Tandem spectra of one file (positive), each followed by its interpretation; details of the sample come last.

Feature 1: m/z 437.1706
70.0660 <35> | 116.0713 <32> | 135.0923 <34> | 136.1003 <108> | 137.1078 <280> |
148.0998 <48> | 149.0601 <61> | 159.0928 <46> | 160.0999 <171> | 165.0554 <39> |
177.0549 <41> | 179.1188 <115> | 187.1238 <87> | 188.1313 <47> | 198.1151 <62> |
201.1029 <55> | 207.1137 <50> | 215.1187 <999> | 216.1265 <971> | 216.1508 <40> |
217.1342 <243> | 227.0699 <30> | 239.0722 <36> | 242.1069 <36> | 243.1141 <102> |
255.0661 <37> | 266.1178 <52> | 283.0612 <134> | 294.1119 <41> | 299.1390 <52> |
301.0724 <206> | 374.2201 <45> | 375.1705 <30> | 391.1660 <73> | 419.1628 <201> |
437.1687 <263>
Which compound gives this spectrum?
C24H25N2O6+; most likely C24H24N2O6 as [M+H]+. No structure assigned. Elutes at 10.9 min.
Assigned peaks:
437.1687 precursor
419.1628 C24H23N2O5+ loss of H2O
391.1660 C23H23N2O4+ loss of CH2O2
301.0724 C16H13O6+ loss of C8H12N2
283.0612 C16H11O5+ loss of C8H14N2O
266.1178 C17H16NO2+ loss of C7H9NO4
243.1141 C14H15N2O2+ loss of C10H10O4
217.1342 C13H17N2O+
216.1265 C13H16N2O+•
215.1187 C13H15N2O+
207.1137 C11H15N2O2+
201.1029 C12H13N2O+
187.1238 C12H15N2+
179.1188 C10H15N2O+
177.0549 C10H9O3+
160.0999 C10H12N2+•
159.0928 C10H11N2+
149.0601 C9H9O2+
137.1078 C8H13N2+
136.1003 C8H12N2+•

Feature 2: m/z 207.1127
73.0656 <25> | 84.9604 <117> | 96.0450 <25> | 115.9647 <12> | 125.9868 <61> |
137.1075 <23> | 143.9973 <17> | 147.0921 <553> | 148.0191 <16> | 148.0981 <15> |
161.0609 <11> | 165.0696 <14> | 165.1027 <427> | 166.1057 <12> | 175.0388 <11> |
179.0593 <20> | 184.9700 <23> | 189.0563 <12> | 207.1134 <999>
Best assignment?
Ion formula C11H15N2O2+; adduct and structure open. Elutes at 10.7 min.
Assigned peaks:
207.1134 precursor
165.1027 C9H13N2O+ loss of C2H2O
147.0921 C9H11N2+ loss of C2H4O2
137.1075 C8H13N2+ loss of C3H2O2
96.0450 C5H6NO+ loss of C6H9NO
73.0656 C4H9O+ loss of C7H6N2O

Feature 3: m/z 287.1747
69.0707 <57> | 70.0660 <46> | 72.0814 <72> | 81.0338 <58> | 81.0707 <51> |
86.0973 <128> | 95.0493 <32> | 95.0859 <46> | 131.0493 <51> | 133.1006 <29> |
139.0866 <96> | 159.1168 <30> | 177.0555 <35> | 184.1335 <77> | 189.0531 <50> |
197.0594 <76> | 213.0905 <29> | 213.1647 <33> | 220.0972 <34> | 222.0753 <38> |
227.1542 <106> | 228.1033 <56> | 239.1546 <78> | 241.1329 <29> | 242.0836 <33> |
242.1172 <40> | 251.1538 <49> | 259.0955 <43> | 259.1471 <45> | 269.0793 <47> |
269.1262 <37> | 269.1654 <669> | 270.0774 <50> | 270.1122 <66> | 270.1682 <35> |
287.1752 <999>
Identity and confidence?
Best ion formula, uncertain: C17H23N2O2+. Elutes at 10.7 min.
Assigned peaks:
287.1752 precursor
269.1654 C17H21N2O+ loss of H2O
239.1546 C16H19N2+ loss of CH4O2
228.1033 C14H14NO2+ loss of C3H9N
213.1647 C16H21+ loss of CH2N2O2
184.1335 C10H18NO2+ loss of C7H5N
159.1168 C12H15+ loss of C5H8N2O2
139.0866 C7H11N2O+ loss of C10H12O
131.0493 C9H7O+ loss of C8H16N2O
95.0859 C7H11+ loss of C10H12N2O2
95.0493 C6H7O+ loss of C11H16N2O
86.0973 C5H12N+
81.0707 C6H9+
81.0338 C5H5O+
72.0814 C4H10N+
70.0660 C4H8N+
69.0707 C5H9+

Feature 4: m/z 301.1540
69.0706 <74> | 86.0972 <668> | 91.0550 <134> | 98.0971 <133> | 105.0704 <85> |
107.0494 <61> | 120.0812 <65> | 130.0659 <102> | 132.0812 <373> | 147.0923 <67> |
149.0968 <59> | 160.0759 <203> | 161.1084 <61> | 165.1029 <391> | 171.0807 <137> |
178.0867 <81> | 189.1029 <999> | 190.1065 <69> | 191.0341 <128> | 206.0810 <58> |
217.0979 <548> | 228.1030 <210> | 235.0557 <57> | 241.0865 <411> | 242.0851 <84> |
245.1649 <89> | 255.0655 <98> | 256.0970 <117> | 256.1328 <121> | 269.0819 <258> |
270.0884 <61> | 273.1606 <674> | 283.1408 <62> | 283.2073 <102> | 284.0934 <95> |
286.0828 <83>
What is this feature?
Best ion formula, uncertain: C17H21N2O3+. Elutes at 10.7 min.
Assigned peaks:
273.1606 C16H21N2O2+ loss of CO
256.0970 C15H14NO3+ loss of C2H7N
241.0865 C15H13O3+ loss of C2H8N2
228.1030 C14H14NO2+ loss of C3H7NO
217.0979 C12H13N2O2+ loss of C5H8O
189.1029 C11H13N2O+ loss of C6H8O2
178.0867 C10H12NO2+ loss of C7H9NO
171.0807 C12H11O+ loss of C5H10N2O2
165.1029 C9H13N2O+ loss of C8H8O2
161.1084 C10H13N2+ loss of C7H8O3
160.0759 C10H10NO+ loss of C7H11NO2
149.0968 C10H13O+ loss of C7H8N2O2
147.0923 C9H11N2+ loss of C8H10O3
132.0812 C9H10N+ loss of C8H11NO3
130.0659 C9H8N+ loss of C8H13NO3
120.0812 C8H10N+ loss of C9H11NO3
107.0494 C7H7O+ loss of C10H14N2O2
105.0704 C8H9+ loss of C9H12N2O3
98.0971 C6H12N+
91.0550 C7H7+
86.0972 C5H12N+
69.0706 C5H9+

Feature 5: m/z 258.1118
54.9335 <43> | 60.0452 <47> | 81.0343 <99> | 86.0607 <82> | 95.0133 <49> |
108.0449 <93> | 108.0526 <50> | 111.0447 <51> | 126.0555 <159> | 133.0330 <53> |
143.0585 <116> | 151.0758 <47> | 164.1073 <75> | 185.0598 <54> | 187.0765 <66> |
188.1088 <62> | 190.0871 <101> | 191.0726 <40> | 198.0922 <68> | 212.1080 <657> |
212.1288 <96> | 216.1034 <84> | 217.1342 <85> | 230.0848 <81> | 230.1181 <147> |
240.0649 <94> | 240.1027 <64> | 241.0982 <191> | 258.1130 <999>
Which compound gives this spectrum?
Best ion formula, uncertain: C15H16NO3+. Elutes at 10.6 min.
Assigned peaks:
258.1130 precursor
240.1027 C15H14NO2+ loss of H2O
230.1181 C14H16NO2+ loss of CO
216.1034 C13H14NO2+ loss of C2H2O
212.1080 C14H14NO+ loss of CH2O2
198.0922 C13H12NO+ loss of C2H4O2
190.0871 C11H12NO2+ loss of C4H4O
188.1088 C12H14NO+ loss of C3H2O2
187.0765 C12H11O2+ loss of C3H5NO
185.0598 C12H9O2+ loss of C3H7NO
151.0758 C9H11O2+ loss of C6H5NO
126.0555 C6H8NO2+ loss of C9H8O
111.0447 C6H7O2+ loss of C9H9NO
108.0449 C6H6NO+ loss of C9H10O2
95.0133 C5H3O2+ loss of C10H13NO
86.0607 C4H8NO+ loss of C11H8O2
81.0343 C5H5O+ loss of C10H11NO2
60.0452 C2H6NO+ loss of C13H10O2

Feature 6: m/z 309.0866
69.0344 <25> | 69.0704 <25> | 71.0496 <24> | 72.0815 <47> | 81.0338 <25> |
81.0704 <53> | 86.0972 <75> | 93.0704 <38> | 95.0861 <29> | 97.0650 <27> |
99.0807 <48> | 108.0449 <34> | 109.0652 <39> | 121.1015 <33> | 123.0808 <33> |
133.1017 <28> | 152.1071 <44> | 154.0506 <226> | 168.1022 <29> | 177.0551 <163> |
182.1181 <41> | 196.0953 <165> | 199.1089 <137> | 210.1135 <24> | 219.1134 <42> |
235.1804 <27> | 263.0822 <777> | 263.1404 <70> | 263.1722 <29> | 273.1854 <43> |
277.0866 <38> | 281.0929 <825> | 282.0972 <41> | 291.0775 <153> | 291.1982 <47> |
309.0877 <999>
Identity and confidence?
C17H13N2O4+; most likely C17H12N2O4 as [M+H]+. No structure assigned. Elutes at 10.6 min.
Structure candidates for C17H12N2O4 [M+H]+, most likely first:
Flazin, O=C(O)c1cc2c([nH]c3ccccc32)c(-c2ccc(CO)o2)n1, p=10%
none of these, p=90%
Assigned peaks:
309.0877 precursor
291.0775 C17H11N2O3+ loss of H2O
281.0929 C16H13N2O3+ loss of CO
263.0822 C16H11N2O2+ loss of CH2O2
177.0551 C10H9O3+ loss of C7H4N2O
154.0506 C7H8NO3+ loss of C10H5NO
108.0449 C6H6NO+

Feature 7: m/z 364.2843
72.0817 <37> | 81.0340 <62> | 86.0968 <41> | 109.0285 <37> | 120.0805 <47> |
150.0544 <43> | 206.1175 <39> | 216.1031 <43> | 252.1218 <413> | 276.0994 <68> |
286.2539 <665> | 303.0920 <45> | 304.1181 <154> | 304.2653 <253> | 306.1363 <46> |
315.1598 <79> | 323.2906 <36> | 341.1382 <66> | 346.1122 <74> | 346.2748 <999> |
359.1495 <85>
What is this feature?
C22H38NO3+; most likely C22H37NO3 as [M+H]+. No structure assigned. Elutes at 10.5 min.
Assigned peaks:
346.2748 C22H36NO2+ loss of H2O
304.2653 C20H34NO+ loss of C2H4O2
286.2539 C20H32N+ loss of C2H6O3
120.0805 C8H10N+
86.0968 C5H12N+
81.0340 C5H5O+

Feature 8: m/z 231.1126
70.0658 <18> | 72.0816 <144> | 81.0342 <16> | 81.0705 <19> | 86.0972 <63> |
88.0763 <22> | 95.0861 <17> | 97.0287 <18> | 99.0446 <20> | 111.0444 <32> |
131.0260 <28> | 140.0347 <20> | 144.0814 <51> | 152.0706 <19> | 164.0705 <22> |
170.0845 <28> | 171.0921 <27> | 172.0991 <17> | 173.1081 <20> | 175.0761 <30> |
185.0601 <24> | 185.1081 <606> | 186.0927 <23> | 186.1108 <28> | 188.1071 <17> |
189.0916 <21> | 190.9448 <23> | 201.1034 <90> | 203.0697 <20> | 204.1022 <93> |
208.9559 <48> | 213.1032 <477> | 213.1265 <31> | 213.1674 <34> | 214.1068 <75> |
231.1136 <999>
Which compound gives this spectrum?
C13H15N2O2+; most likely C13H14N2O2 as [M+H]+. No structure assigned. Elutes at 10.6 min.
Assigned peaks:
231.1136 precursor
213.1032 C13H13N2O+ loss of H2O
204.1022 C12H14NO2+ loss of HCN
201.1034 C12H13N2O+ loss of CH2O
185.1081 C12H13N2+ loss of CH2O2
175.0761 C11H11O2+ loss of C2H4N2
171.0921 C11H11N2+ loss of C2H4O2
144.0814 C10H10N+ loss of C3H5NO2
111.0444 C6H7O2+ loss of C7H8N2
72.0816 C4H10N+ loss of C9H5NO2

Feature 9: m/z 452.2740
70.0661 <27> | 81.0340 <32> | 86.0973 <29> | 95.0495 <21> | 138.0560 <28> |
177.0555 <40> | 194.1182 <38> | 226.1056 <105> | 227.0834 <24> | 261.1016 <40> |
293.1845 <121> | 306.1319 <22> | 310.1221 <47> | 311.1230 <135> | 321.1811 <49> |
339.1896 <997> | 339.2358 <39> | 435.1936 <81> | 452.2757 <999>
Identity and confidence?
C21H39N3NaO6+; most likely C21H39N3O6 as [M+Na]+. No structure assigned. Elutes at 10.9 min.
Assigned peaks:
452.2757 precursor
339.1896 C15H28N2NaO5+ loss of C6H11NO
321.1811 C15H26N2NaO4+ loss of C6H13NO2
311.1230 C12H20N2NaO6+ loss of C9H19N
293.1845 C14H26N2NaO3+ loss of C7H13NO3
226.1056 C9H17NNaO4+

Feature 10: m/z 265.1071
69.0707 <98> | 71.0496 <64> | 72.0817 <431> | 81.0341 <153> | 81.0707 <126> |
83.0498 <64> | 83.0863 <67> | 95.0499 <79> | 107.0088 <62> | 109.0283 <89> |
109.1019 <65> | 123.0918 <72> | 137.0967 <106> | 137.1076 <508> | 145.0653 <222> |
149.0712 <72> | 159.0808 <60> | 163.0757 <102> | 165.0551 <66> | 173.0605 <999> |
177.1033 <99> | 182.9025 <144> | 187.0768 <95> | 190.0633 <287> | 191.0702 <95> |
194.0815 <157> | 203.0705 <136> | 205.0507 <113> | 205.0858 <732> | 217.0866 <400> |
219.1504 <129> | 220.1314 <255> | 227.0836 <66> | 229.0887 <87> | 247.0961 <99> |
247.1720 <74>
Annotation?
Ion formula C14H17O5+; adduct and structure open. Elutes at 10.8 min.
Structure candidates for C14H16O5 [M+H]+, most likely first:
methyl 2-[acetyloxy-(4-methoxyphenyl)methyl]prop-2-enoate, C=C(C(=O)OC)C(OC(C)=O)c1ccc(OC)cc1, p=12%
COC(=O)C12C=CC(=O)C3(OC)OCC(C=CC1)C23, p=6%
none of these, p=82%
Assigned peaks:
217.0866 C13H13O3+ loss of CH4O2
205.0507 C11H9O4+ loss of C3H8O
203.0705 C12H11O3+ loss of C2H6O2
191.0702 C11H11O3+ loss of C3H6O2
190.0633 C11H10O3+•
187.0768 C12H11O2+ loss of C2H6O3
173.0605 C11H9O2+ loss of C3H8O3
165.0551 C9H9O3+ loss of C5H8O2
163.0757 C10H11O2+ loss of C4H6O3
159.0808 C11H11O+ loss of C3H6O4
145.0653 C10H9O+ loss of C4H8O4
137.0967 C9H13O+ loss of C5H4O4
109.1019 C8H13+ loss of C6H4O5
109.0283 C6H5O2+ loss of C8H12O3
95.0499 C6H7O+ loss of C8H10O4
83.0863 C6H11+ loss of C8H6O5
83.0498 C5H7O+ loss of C9H10O4
81.0707 C6H9+ loss of C8H8O5
81.0341 C5H5O+ loss of C9H12O4
71.0496 C4H7O+ loss of C10H10O4
69.0707 C5H9+ loss of C9H8O5

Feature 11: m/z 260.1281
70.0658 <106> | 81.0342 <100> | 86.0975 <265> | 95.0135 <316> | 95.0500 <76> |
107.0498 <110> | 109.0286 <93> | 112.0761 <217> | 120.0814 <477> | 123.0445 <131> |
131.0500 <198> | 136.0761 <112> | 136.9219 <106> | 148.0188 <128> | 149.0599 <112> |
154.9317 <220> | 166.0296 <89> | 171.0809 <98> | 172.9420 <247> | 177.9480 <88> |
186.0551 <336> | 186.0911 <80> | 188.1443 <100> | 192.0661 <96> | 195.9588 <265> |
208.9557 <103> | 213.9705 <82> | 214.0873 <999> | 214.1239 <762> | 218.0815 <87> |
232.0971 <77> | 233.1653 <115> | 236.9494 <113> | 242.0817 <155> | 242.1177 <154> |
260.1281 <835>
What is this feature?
Ion formula C15H18NO3+; adduct and structure open. Class: Carboxylic acids and derivatives. Elutes at 10.6 min.
Assigned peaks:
260.1281 precursor
242.1177 C15H16NO2+ loss of H2O
232.0971 C13H14NO3+ loss of C2H4
218.0815 C12H12NO3+ loss of C3H6
214.1239 C14H16NO+ loss of CH2O2
214.0873 C13H12NO2+ loss of C2H6O
192.0661 C10H10NO3+ loss of C5H8
188.1443 C13H18N+ loss of C2O3
186.0551 C11H8NO2+ loss of C4H10O
171.0809 C12H11O+ loss of C3H7NO2
149.0599 C9H9O2+ loss of C6H9NO
136.0761 C8H10NO+ loss of C7H8O2
131.0500 C9H7O+ loss of C6H11NO2
123.0445 C7H7O2+ loss of C8H11NO
120.0814 C8H10N+ loss of C7H8O3
112.0761 C6H10NO+ loss of C9H8O2
109.0286 C6H5O2+ loss of C9H13NO
107.0498 C7H7O+ loss of C8H11NO2
95.0500 C6H7O+ loss of C9H11NO2
95.0135 C5H3O2+ loss of C10H15NO
86.0975 C5H12N+ loss of C10H6O3
81.0342 C5H5O+ loss of C10H13NO2
70.0658 C4H8N+ loss of C11H10O3

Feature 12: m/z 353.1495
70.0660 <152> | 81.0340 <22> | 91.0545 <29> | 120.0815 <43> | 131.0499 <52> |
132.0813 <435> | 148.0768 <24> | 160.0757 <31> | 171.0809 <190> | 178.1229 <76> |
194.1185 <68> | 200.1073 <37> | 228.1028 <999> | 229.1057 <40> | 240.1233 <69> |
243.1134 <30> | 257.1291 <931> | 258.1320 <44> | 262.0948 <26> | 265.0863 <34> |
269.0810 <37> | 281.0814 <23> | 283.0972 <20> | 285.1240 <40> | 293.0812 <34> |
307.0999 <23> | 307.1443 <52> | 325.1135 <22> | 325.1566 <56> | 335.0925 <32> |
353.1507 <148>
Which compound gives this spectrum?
C20H21N2O4+; most likely C20H20N2O4 as [M+H]+. No structure assigned. Class: Carboxylic acids and derivatives. Elutes at 10.8 min.
Assigned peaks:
353.1507 precursor
325.1566 C19H21N2O3+ loss of CO
285.1240 C16H17N2O3+ loss of C4H4O
257.1291 C15H17N2O2+ loss of C5H4O2
228.1028 C14H14NO2+ loss of C6H7NO2
194.1185 C11H16NO2+ loss of C9H5NO2
178.1229 C11H16NO+ loss of C9H5NO3
171.0809 C12H11O+ loss of C8H10N2O3
132.0813 C9H10N+
131.0499 C9H7O+
120.0815 C8H10N+
70.0660 C4H8N+

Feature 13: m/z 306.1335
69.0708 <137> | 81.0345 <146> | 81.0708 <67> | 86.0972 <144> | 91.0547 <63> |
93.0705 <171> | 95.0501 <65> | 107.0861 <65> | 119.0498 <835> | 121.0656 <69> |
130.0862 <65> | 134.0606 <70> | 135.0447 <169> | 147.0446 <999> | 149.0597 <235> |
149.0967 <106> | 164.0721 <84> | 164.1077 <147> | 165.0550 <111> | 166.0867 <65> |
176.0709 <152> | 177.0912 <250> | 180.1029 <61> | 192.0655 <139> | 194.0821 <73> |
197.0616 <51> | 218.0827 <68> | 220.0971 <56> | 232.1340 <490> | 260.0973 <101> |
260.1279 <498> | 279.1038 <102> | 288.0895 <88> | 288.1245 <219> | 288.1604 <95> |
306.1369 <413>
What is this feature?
Ion formula C16H20NO5+; adduct and structure open. Elutes at 10.6 min.
Assigned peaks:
306.1369 precursor
288.1245 C16H18NO4+ loss of H2O
232.1340 C14H18NO2+ loss of C2H2O3
220.0971 C12H14NO3+ loss of C4H6O2
218.0827 C12H12NO3+ loss of C4H8O2
194.0821 C10H12NO3+ loss of C6H8O2
192.0655 C10H10NO3+ loss of C6H10O2
180.1029 C10H14NO2+ loss of C6H6O3
177.0912 C11H13O2+ loss of C5H7NO3
176.0709 C10H10NO2+ loss of C6H10O3
166.0867 C9H12NO2+ loss of C7H8O3
165.0550 C9H9O3+ loss of C7H11NO2
164.1077 C10H14NO+ loss of C6H6O4
164.0721 C9H10NO2+ loss of C7H10O3
149.0967 C10H13O+ loss of C6H7NO4
149.0597 C9H9O2+ loss of C7H11NO3
147.0446 C9H7O2+ loss of C7H13NO3
135.0447 C8H7O2+ loss of C8H13NO3
134.0606 C8H8NO+ loss of C8H12O4
130.0862 C6H12NO2+ loss of C10H8O3
121.0656 C8H9O+ loss of C8H11NO4
119.0498 C8H7O+ loss of C8H13NO4
107.0861 C8H11+ loss of C8H9NO5
95.0501 C6H7O+
93.0705 C7H9+
91.0547 C7H7+
86.0972 C5H12N+
81.0708 C6H9+
81.0345 C5H5O+
69.0708 C5H9+

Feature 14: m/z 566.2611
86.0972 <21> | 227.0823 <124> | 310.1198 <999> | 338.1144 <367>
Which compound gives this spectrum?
C29H36N5O7+; most likely C29H35N5O7 as [M+H]+. No structure assigned. Class: Carboxylic acids and derivatives. Elutes at 10.8 min.
Structure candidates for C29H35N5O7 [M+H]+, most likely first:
Cc1nc(C(=O)NC(CCC(=O)O)C(=O)NC(CC(C)C)C(=O)N2CCCC2C(=O)O)cc2c1[nH]c1ccccc12 (in silico), p=7%
CCC(C)C(NC(=O)C(CCC(=O)O)NC(=O)c1cc2c([nH]c3ccccc32)c(C)n1)C(=O)N1CCCC1C(=O)O (in silico), p=7%
none of these, p=86%
Assigned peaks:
338.1144 C18H16N3O4+
310.1198 C17H16N3O3+
227.0823 C13H11N2O2+

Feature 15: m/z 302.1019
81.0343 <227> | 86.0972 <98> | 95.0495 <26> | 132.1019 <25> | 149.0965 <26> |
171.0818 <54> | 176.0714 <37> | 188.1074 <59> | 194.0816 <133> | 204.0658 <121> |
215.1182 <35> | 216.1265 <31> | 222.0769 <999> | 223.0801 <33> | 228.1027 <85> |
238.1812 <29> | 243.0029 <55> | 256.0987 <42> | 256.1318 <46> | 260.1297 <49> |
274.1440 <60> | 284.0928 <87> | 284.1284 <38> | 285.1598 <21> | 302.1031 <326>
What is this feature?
Ion formula C16H16NO5+; adduct and structure open. Elutes at 10.5 min.
Assigned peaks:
302.1031 precursor
284.0928 C16H14NO4+ loss of H2O
256.0987 C15H14NO3+ loss of CH2O2
228.1027 C14H14NO2+ loss of C2H2O3
222.0769 C11H12NO4+ loss of C5H4O
204.0658 C11H10NO3+ loss of C5H6O2
194.0816 C10H12NO3+ loss of C6H4O2
188.1074 C12H14NO+ loss of C4H2O4
171.0818 C12H11O+ loss of C4H5NO4
81.0343 C5H5O+

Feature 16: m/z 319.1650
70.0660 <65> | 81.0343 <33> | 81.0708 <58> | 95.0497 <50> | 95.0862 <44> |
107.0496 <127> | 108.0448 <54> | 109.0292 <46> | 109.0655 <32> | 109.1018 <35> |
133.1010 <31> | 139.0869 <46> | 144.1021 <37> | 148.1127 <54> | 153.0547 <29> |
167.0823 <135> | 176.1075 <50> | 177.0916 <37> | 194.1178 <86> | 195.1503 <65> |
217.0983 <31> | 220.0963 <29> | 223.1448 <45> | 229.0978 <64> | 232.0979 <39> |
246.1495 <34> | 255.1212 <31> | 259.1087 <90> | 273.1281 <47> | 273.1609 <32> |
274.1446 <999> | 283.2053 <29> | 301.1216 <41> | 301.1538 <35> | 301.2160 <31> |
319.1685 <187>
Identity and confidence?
C17H23N2O4+; most likely C17H22N2O4 as [M+H]+. No structure assigned. Elutes at 10.5 min.
Assigned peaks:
319.1685 precursor
274.1446 C16H20NO3+ loss of CH3NO
259.1087 C14H15N2O3+ loss of C3H8O
229.0978 C13H13N2O2+ loss of C4H10O2
223.1448 C12H19N2O2+ loss of C5H4O2
195.1503 C11H19N2O+ loss of C6H4O3
194.1178 C11H16NO2+ loss of C6H7NO2
176.1075 C11H14NO+ loss of C6H9NO3
167.0823 C8H11N2O2+ loss of C9H12O2
148.1127 C10H14N+ loss of C7H9NO4
139.0869 C7H11N2O+ loss of C10H12O3
109.0292 C6H5O2+
108.0448 C6H6NO+
107.0496 C7H7O+
95.0862 C7H11+
95.0497 C6H7O+
81.0708 C6H9+
70.0660 C4H8N+

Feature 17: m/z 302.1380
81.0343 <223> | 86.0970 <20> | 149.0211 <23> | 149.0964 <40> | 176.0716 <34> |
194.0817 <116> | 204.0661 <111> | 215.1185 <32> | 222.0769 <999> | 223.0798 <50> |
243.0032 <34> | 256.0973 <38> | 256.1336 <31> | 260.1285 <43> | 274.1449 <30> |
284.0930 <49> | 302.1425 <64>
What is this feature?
Ion formula C17H20NO4+; adduct and structure open. Elutes at 10.5 min.
Assigned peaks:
302.1425 precursor
260.1285 C15H18NO3+ loss of C2H2O
222.0769 C11H12NO4+ loss of C6H8
204.0661 C11H10NO3+ loss of C6H10O
194.0817 C10H12NO3+ loss of C7H8O
149.0964 C10H13O+ loss of C7H7NO3
81.0343 C5H5O+

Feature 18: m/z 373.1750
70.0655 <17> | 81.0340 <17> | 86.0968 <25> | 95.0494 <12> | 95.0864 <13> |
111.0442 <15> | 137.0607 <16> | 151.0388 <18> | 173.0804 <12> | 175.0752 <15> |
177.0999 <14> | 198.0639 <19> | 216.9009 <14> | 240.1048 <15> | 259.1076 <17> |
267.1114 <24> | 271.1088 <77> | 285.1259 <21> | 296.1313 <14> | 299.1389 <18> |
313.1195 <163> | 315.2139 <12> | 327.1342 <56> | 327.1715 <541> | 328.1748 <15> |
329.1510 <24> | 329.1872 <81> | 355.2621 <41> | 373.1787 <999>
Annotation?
Best ion formula, uncertain: C20H25N2O5+. Elutes at 10.7 min.
Assigned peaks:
373.1787 precursor
329.1872 C19H25N2O3+ loss of CO2
329.1510 C18H21N2O4+ loss of C2H4O
327.1715 C19H23N2O3+ loss of CH2O2
327.1342 C18H19N2O4+ loss of C2H6O
313.1195 C17H17N2O4+ loss of C3H8O
271.1088 C15H15N2O3+ loss of C5H10O2
86.0968 C5H12N+

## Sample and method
Source given for the study: cereal vinegar sediment (food)
Instrument: Q Exactive HF-X
Method: positive mode, HSS T3, Q Exactive HF-X
Material: cereal vinegar sediment
Extract: 80% methanol
Dataset: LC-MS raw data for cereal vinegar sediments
